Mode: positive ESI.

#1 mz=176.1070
176.1070 : 100 [C11H14NO+ (precursor)]
161.0834 : 7 [C10H11NO+•]
160.0756 : 2 [C10H10NO+ (loss of CH4)]
159.0804 : 2 [C11H11O+ (loss of NH3)]
158.0963 : 3 [C11H12N+ (loss of H2O)]
146.0598 : 6 [C9H8NO+ (loss of C2H6)]
134.0963 : 2 [C9H12N+ (loss of C2H2O)]
133.0885 : 29
132.0807 : 4 [C9H10N+ (loss of C2H4O)]
118.0649 : 2 [C8H8N+ (loss of C3H6O)]
Interpretation: The ion is C11H14NO+. Confidence 1.00. RT = 3.4 min

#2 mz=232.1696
232.1694 : 93 [C15H22NO+ (precursor)]
214.1589 : 35 [C15H20N+ (loss of H2O)]
186.1276 : 100 [C13H16N+ (loss of C2H6O)]
172.1120 : 7 [C12H14N+ (loss of C3H8O)]
158.0965 : 4 [C11H12N+ (loss of C4H10O)]
135.1041 : 4
134.0964 : 21 [C9H12N+ (loss of C6H10O)]
Interpretation: The ion is C15H22NO+. Confidence 1.00. RT = 3.4 min

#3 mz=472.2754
455.2487 : 100 [C20H39O11+ (loss of NH3)]
305.1579 : 9
195.1222 : 9 [C8H19O5+]
175.0961 : 10 [C8H15O4+]
133.0857 : 28 [C6H13O3+]
111.0437 : 20 [C6H7O2+]
99.0437 : 14 [C5H7O2+]
89.0594 : 49 [C4H9O2+]
87.0437 : 23 [C4H7O2+]
69.0332 : 9 [C4H5O+]
Interpretation: C20H42NO11+; most likely C20H38O11 as [M+NH4]+. No structure assigned. Confidence 0.87. RT = 3.4 min.
Structure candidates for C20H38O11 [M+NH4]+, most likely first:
- 6% OCCOCCOCCOCCOC=COC=COCCOCCOCCOCCO (in silico)
- 4% OCCOCCOCCOCCOC1COC2C(OCCOCCOCCO)COC12 (in silico)
- 90% none of these

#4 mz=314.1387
314.1381 : 100 [C18H20NO4+ (precursor)]
296.1837 : 2
296.1644 : 2
296.1277 : 3 [C18H18NO3+ (loss of H2O)]
270.1983 : 2
242.1168 : 10 [C15H16NO2+ (loss of C3H4O2)]
198.1273 : 4 [C14H16N+]
100.0754 : 2 [C5H10NO+]
86.0963 : 3 [C5H12N+]
70.0648 : 3 [C4H8N+]
Interpretation: C18H20NO4+; most likely C18H19NO4 as [M+H]+. No structure assigned. Confidence 0.79. RT = 3.4 min

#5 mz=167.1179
167.1179 : 100 [C9H15N2O+ (precursor)]
126.0912 : 24 [C7H12NO+ (loss of C2H3N)]
125.0708 : 2 [C6H9N2O+ (loss of C3H6)]
124.0994 : 5
102.9701 : 4
84.9594 : 14
84.0805 : 4 [C5H10N+ (loss of C4H5NO)]
84.0441 : 25 [C4H6NO+ (loss of C5H9N)]
81.0697 : 2 [C6H9+ (loss of C3H6N2O)]
56.0494 : 6 [C3H6N+]
Interpretation: The ion is C9H15N2O+. Likely class: Diazines. Confidence 1.00. RT = 3.5 min

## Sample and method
MS platform: Orbitrap Fusion Lumos
Method: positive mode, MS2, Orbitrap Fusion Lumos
Material: algal extract
Title: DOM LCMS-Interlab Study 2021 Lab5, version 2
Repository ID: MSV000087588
